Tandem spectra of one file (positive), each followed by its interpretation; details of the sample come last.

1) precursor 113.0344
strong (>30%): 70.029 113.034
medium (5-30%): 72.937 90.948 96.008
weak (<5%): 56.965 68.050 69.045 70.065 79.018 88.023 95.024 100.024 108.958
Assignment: [M+H]+, C4H4N2O2, O=c1cc[nH]c(=O)[nH]1, Uracil [level 2]. (Diazines). Retention 0.3 min.
Annotated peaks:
  m/z 113.034 C4H5N2O2+ precursor
  m/z 96.008 C4H2NO2+ (loss of NH3)
  m/z 95.024 C4H3N2O+ (loss of H2O)
  m/z 70.029 C3H4NO+ (loss of HNCO)
  m/z 69.045 C3H5N2+ (loss of CO2)

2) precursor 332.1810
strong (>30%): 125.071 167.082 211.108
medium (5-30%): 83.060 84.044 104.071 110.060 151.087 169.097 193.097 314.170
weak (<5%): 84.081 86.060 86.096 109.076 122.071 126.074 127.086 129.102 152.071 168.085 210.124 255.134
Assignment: Likely formula C14H25N3O6 ([M+H]+, ion C14H26N3O6+). Retention 0.4 min.
Annotated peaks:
  m/z 314.170 C14H24N3O5+ (loss of H2O)
  m/z 211.108 C10H15N2O3+
  m/z 169.097 C8H13N2O2+
  m/z 167.082 C8H11N2O2+
  m/z 152.071 C8H10NO2+
  m/z 151.087 C8H11N2O+
  m/z 127.086 C6H11N2O+
  m/z 125.071 C6H9N2O+
  m/z 110.060 C6H8NO+
  m/z 104.071 C4H10NO2+
  m/z 84.044 C4H6NO+
  m/z 83.060 C4H7N2+

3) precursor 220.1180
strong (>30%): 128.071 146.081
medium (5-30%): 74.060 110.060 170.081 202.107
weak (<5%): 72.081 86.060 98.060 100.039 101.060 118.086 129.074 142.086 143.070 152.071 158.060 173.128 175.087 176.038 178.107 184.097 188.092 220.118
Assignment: Likely formula C9H17NO5 ([M+H]+, ion C9H18NO5+). Likely class: Organooxygen compounds. Retention 0.4 min.
Annotated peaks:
  m/z 220.118 C9H18NO5+ precursor
  m/z 202.107 C9H16NO4+ (loss of H2O)
  m/z 170.081 C8H12NO3+ (loss of CH6O2)
  m/z 152.071 C8H10NO2+ (loss of CH8O3)
  m/z 146.081 C6H12NO3+ (loss of C3H6O2)
  m/z 143.070 C7H11O3+ (loss of C2H7NO2)
  m/z 142.086 C7H12NO2+ (loss of C2H6O3)
  m/z 128.071 C6H10NO2+ (loss of C3H8O3)
  m/z 110.060 C6H8NO+
  m/z 101.060 C5H9O2+
  m/z 74.060 C3H8NO+

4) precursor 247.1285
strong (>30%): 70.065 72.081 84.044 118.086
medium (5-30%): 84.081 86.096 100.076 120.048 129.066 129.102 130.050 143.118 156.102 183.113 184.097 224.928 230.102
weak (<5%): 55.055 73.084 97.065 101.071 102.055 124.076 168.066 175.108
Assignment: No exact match. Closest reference: Gamma-Glutamylalanine, CC(NC(=O)CCC(N)C(=O)O)C(=O)O ([M+H]+ 219.0975), shifted by +28.0313 (+C2H4). That gives C10H18N2O5 ([M+H]+). Treat the relationship as a lead only. Retention 0.4 min.
Annotated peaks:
  m/z 230.102 C10H16NO5+ (loss of NH3)
  m/z 184.097 C9H14NO3+ (loss of CH5NO2)
  m/z 183.113 C9H15N2O2+ (loss of CH2O2 + H2O)
  m/z 156.102 C8H14NO2+ (loss of C2H5NO3)
  m/z 130.050 C5H8NO3+
  m/z 118.086 C5H12NO2+
  m/z 102.055 C4H8NO2+
  m/z 84.081 C5H10N+
  m/z 84.044 C4H6NO+
  m/z 72.081 C4H10N+
  m/z 70.065 C4H8N+
  m/z 55.055 C4H7+

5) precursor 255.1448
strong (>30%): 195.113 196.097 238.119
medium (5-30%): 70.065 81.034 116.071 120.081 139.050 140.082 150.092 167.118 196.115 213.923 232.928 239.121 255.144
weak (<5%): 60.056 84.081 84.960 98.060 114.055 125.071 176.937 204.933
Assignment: Likely formula C11H18N4O3 ([M+H]+, ion C11H19N4O3+). Retention 0.5 min.
Possible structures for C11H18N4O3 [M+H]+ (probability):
  NC(=O)NCCCC1NC(=O)C2CCCN2C1=O (in silico), p=20%
  other, p=80%
Annotated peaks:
  m/z 255.144 C11H19N4O3+ precursor
  m/z 238.119 C11H16N3O3+ (loss of NH3)
  m/z 196.097 C10H14NO3+ (loss of CH5N3)
  m/z 195.113 C10H15N2O2+ (loss of CH4N2O)
  m/z 167.118 C9H15N2O+ (loss of C2H4N2O2)
  m/z 150.092 C9H12NO+
  m/z 140.082 C6H10N3O+
  m/z 139.050 C6H7N2O2+
  m/z 120.081 C8H10N+
  m/z 116.071 C5H10NO2+
  m/z 98.060 C5H8NO+
  m/z 84.081 C5H10N+
  m/z 81.034 C5H5O+
  m/z 70.065 C4H8N+

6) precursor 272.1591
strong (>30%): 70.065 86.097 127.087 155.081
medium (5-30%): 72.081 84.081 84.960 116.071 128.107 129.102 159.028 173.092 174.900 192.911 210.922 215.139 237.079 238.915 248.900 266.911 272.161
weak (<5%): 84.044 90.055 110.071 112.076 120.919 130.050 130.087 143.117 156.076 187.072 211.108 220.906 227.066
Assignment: Likely formula C12H21N3O4 ([M+H]+, ion C12H22N3O4+). Likely class: Polypeptides. Retention 0.5 min.
Annotated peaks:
  m/z 272.161 C12H22N3O4+ precursor
  m/z 215.139 C10H19N2O3+ (loss of C2H3NO)
  m/z 173.092 C7H13N2O3+ (loss of C5H9NO)
  m/z 159.028 C4H5N3O4+•
  m/z 155.081 C7H11N2O2+
  m/z 129.102 C6H13N2O+
  m/z 128.107 C7H14NO+
  m/z 127.087 C6H11N2O+
  m/z 116.071 C5H10NO2+
  m/z 86.097 C5H12N+
  m/z 84.081 C5H10N+
  m/z 72.081 C4H10N+
  m/z 70.065 C4H8N+

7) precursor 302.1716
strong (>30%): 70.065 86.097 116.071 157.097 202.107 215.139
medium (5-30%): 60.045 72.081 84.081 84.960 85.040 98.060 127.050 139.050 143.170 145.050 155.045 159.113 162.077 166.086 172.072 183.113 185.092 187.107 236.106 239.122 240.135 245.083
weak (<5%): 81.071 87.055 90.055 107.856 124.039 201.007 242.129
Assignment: Likely formula C13H23N3O5 ([M+H]+, ion C13H24N3O5+). Likely class: Carboxylic acids and derivatives. Retention 0.5 min.
Annotated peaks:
  m/z 215.139 C10H19N2O3+ (loss of C3H5NO2)
  m/z 202.107 C9H16NO4+
  m/z 187.107 C8H15N2O3+
  m/z 185.092 C8H13N2O3+
  m/z 183.113 C9H15N2O2+
  m/z 172.072 C6H10N3O3+
  m/z 166.086 C9H12NO2+
  m/z 162.077 C6H12NO4+
  m/z 159.113 C7H15N2O2+
  m/z 157.097 C7H13N2O2+
  m/z 155.045 C6H7N2O3+
  m/z 145.050 C6H9O4+
  m/z 139.050 C6H7N2O2+
  m/z 127.050 C5H7N2O2+
  m/z 124.039 C6H6NO2+
  m/z 116.071 C5H10NO2+
  m/z 98.060 C5H8NO+
  m/z 90.055 C3H8NO2+
  m/z 87.055 C3H7N2O+
  m/z 86.097 C5H12N+
  m/z 85.040 C3H5N2O+
  m/z 84.081 C5H10N+
  m/z 81.071 C6H9+
  m/z 72.081 C4H10N+
  m/z 70.065 C4H8N+
  m/z 60.045 C2H6NO+

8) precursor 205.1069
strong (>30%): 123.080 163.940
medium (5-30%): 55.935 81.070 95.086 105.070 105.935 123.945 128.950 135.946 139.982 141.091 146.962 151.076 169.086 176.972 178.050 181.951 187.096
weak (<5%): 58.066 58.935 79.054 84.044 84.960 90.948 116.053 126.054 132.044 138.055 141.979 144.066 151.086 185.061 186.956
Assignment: Likely formula C9H16O5 ([M+H]+, ion C9H17O5+). Retention 1.5 min.
Possible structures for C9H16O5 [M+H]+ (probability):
  4-hydroxynonanedioic acid, O=C(O)CCCCC(O)CCC(=O)O, p=7%
  3-hydroxynonanedioic acid, O=C(O)CCCCCC(O)CC(=O)O (in silico), p=4%
  other, p=89%
Annotated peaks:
  m/z 187.096 C9H15O4+ (loss of H2O)
  m/z 169.086 C9H13O3+ (loss of 2 H2O)
  m/z 151.076 C9H11O2+ (loss of 3 H2O)
  m/z 141.091 C8H13O2+ (loss of CH2O2 + H2O)
  m/z 123.080 C8H11O+ (loss of CH6O4)
  m/z 105.070 C8H9+
  m/z 95.086 C7H11+
  m/z 81.070 C6H9+
  m/z 79.054 C6H7+

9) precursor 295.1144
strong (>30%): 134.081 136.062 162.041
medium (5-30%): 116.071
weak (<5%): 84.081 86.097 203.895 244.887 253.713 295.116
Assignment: Likely formula C11H14N6O4 ([M+H]+, ion C11H15N6O4+). Retention 2.0 min.
Possible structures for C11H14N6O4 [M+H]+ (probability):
  COC(=O)C(NC(=O)Nc1ncnc2nc[nH]c12)C(C)O (in silico), p=21%
  other, p=79%
Annotated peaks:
  m/z 295.116 C11H15N6O4+ precursor
  m/z 162.041 C6H4N5O+
  m/z 136.062 C5H6N5+
  m/z 134.081 C5H12NO3+
  m/z 116.071 C5H10NO2+

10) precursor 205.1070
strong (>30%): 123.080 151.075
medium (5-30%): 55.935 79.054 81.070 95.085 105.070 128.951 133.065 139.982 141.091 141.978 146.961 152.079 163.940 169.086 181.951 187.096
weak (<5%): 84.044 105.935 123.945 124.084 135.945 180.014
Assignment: Likely formula C9H16O5 ([M+H]+, ion C9H17O5+). Retention 2.1 min.
Possible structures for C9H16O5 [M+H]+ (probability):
  4-hydroxynonanedioic acid, O=C(O)CCCCC(O)CCC(=O)O, p=7%
  3-hydroxynonanedioic acid, O=C(O)CCCCCC(O)CC(=O)O (in silico), p=4%
  other, p=89%
Annotated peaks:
  m/z 187.096 C9H15O4+ (loss of H2O)
  m/z 169.086 C9H13O3+ (loss of 2 H2O)
  m/z 151.075 C9H11O2+ (loss of 3 H2O)
  m/z 141.091 C8H13O2+ (loss of CH2O2 + H2O)
  m/z 133.065 C9H9O+ (loss of H8O4)
  m/z 123.080 C8H11O+ (loss of CH6O4)
  m/z 105.070 C8H9+
  m/z 95.085 C7H11+
  m/z 81.070 C6H9+
  m/z 79.054 C6H7+

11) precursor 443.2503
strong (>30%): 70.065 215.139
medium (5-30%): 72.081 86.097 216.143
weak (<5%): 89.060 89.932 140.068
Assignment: Likely formula C20H34N4O7 ([M+H]+, ion C20H35N4O7+). Likely class: Polypeptides. Retention 2.2 min.
Annotated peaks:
  m/z 215.139 C10H19N2O3+
  m/z 86.097 C5H12N+
  m/z 72.081 C4H10N+
  m/z 70.065 C4H8N+

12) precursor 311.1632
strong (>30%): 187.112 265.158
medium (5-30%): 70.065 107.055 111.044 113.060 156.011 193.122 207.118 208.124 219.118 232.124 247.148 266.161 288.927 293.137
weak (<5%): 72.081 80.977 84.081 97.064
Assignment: Precursor ion composition C20H23O3+; no structure assigned. Retention 2.3 min.
Annotated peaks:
  m/z 265.158 C19H21O+ (loss of CH2O2)
  m/z 247.148 C19H19+ (loss of CH2O2 + H2O)
  m/z 232.124 C18H16+•
  m/z 219.118 C17H15+ (loss of C3H8O3)
  m/z 207.118 C16H15+
  m/z 193.122 C12H17O2+
  m/z 187.112 C13H15O+
  m/z 113.060 C6H9O2+
  m/z 111.044 C6H7O2+
  m/z 97.064 C6H9O+

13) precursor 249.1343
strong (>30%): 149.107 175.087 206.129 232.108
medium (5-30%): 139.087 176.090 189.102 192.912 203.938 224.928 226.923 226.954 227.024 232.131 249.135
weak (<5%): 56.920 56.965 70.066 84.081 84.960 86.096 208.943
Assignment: Ion formula probably C12H17N4O2+. Retention 2.4 min.
Annotated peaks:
  m/z 249.135 C12H17N4O2+ precursor
  m/z 232.108 C12H14N3O2+ (loss of NH3)
  m/z 206.129 C11H16N3O+ (loss of HNCO)
  m/z 189.102 C11H13N2O+ (loss of CH4N2O)
  m/z 175.087 C10H11N2O+ (loss of C2H6N2O)
  m/z 149.107 C9H13N2+
  m/z 139.087 C7H11N2O+

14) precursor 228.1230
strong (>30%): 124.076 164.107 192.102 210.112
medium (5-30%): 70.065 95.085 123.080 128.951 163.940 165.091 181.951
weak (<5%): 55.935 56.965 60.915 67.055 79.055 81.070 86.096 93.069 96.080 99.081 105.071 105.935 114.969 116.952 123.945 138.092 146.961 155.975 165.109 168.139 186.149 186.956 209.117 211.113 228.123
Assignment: Likely formula C11H17NO4 ([M+H]+, ion C11H18NO4+). Retention 2.6 min.
Annotated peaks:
  m/z 228.123 C11H18NO4+ precursor
  m/z 210.112 C11H16NO3+ (loss of H2O)
  m/z 192.102 C11H14NO2+ (loss of 2 H2O)
  m/z 165.091 C10H13O2+ (loss of CH5NO2)
  m/z 164.107 C10H14NO+ (loss of CH2O2 + H2O)
  m/z 124.076 C7H10NO+
  m/z 123.080 C8H11O+
  m/z 96.080 C6H10N+
  m/z 95.085 C7H11+
  m/z 70.065 C4H8N+

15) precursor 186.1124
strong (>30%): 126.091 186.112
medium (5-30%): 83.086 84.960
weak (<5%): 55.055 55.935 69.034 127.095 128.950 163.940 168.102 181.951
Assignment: Likely formula C9H15NO3 ([M+H]+, ion C9H16NO3+). Retention 2.6 min.
Annotated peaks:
  m/z 186.112 C9H16NO3+ precursor
  m/z 126.091 C7H12NO+ (loss of C2H4O2)
  m/z 83.086 C6H11+
  m/z 55.055 C4H7+

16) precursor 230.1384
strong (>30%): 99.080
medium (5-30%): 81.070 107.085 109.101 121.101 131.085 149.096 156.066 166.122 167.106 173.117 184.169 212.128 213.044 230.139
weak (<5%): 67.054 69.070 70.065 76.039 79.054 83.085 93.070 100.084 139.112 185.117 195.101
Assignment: Likely formula C11H19NO4 ([M+H]+, ion C11H20NO4+). Likely class: Carboxylic acids and derivatives. Retention 2.7 min.
Annotated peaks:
  m/z 230.139 C11H20NO4+ precursor
  m/z 212.128 C11H18NO3+ (loss of H2O)
  m/z 195.101 C11H15O3+ (loss of H2O + NH3)
  m/z 173.117 C9H17O3+ (loss of C2H3NO)
  m/z 167.106 C10H15O2+ (loss of CH5NO2)
  m/z 166.122 C10H16NO+ (loss of CH2O2 + H2O)
  m/z 156.066 C7H10NO3+ (loss of C4H10O)
  m/z 149.096 C10H13O+ (loss of CH7NO3)
  m/z 131.085 C10H11+ (loss of CH9NO4)
  m/z 121.101 C9H13+
  m/z 109.101 C8H13+
  m/z 107.085 C8H11+
  m/z 99.080 C6H11O+
  m/z 93.070 C7H9+
  m/z 81.070 C6H9+
  m/z 76.039 C2H6NO2+
  m/z 67.054 C5H7+

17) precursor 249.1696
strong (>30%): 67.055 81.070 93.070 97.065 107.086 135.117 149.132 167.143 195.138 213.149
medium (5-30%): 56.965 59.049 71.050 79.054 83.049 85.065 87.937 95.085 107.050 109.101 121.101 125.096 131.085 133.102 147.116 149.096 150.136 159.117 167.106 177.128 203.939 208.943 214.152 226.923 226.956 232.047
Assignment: Likely formula C12H24O5 ([M+H]+, ion C12H25O5+). Retention 2.8 min.
Possible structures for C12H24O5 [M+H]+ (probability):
  O=C(O)CCCCCCCCC(O)C(O)CO (in silico), p=9%
  O=C(O)CCCCCCCC(O)C(O)CCO (in silico), p=3%
  other, p=88%
Annotated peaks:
  m/z 213.149 C12H21O3+ (loss of 2 H2O)
  m/z 195.138 C12H19O2+ (loss of 3 H2O)
  m/z 177.128 C12H17O+ (loss of H8O4)
  m/z 167.143 C11H19O+ (loss of CH6O4)
  m/z 167.106 C10H15O2+ (loss of C2H10O3)
  m/z 159.117 C12H15+ (loss of H10O5)
  m/z 149.132 C11H17+
  m/z 149.096 C10H13O+
  m/z 147.116 C11H15+
  m/z 135.117 C10H15+
  m/z 133.102 C10H13+
  m/z 131.085 C10H11+
  m/z 125.096 C8H13O+
  m/z 121.101 C9H13+
  m/z 109.101 C8H13+
  m/z 107.086 C8H11+
  m/z 107.050 C7H7O+
  m/z 97.065 C6H9O+
  m/z 95.085 C7H11+
  m/z 93.070 C7H9+
  m/z 85.065 C5H9O+
  m/z 83.049 C5H7O+
  m/z 81.070 C6H9+
  m/z 79.054 C6H7+
  m/z 71.050 C4H7O+
  m/z 67.055 C5H7+
  m/z 59.049 C3H7O+

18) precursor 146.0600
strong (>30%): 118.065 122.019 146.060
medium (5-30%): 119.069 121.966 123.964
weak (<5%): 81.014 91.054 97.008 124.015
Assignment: Composition C9H8NO+; not identified further. Likely class: Indoles and derivatives. Retention 3.0 min.
Annotated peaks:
  m/z 146.060 C9H8NO+ precursor
  m/z 118.065 C8H8N+ (loss of CO)
  m/z 91.054 C7H7+ (loss of C2HNO)

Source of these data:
Species: Mus musculus
Instrument: Q Exactive
Preparation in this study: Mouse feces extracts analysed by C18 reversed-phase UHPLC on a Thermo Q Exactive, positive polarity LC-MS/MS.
Sample: genotype: wild type; material: feces; medium: high-fat diet
Project: SEED - Fpr1
MassIVE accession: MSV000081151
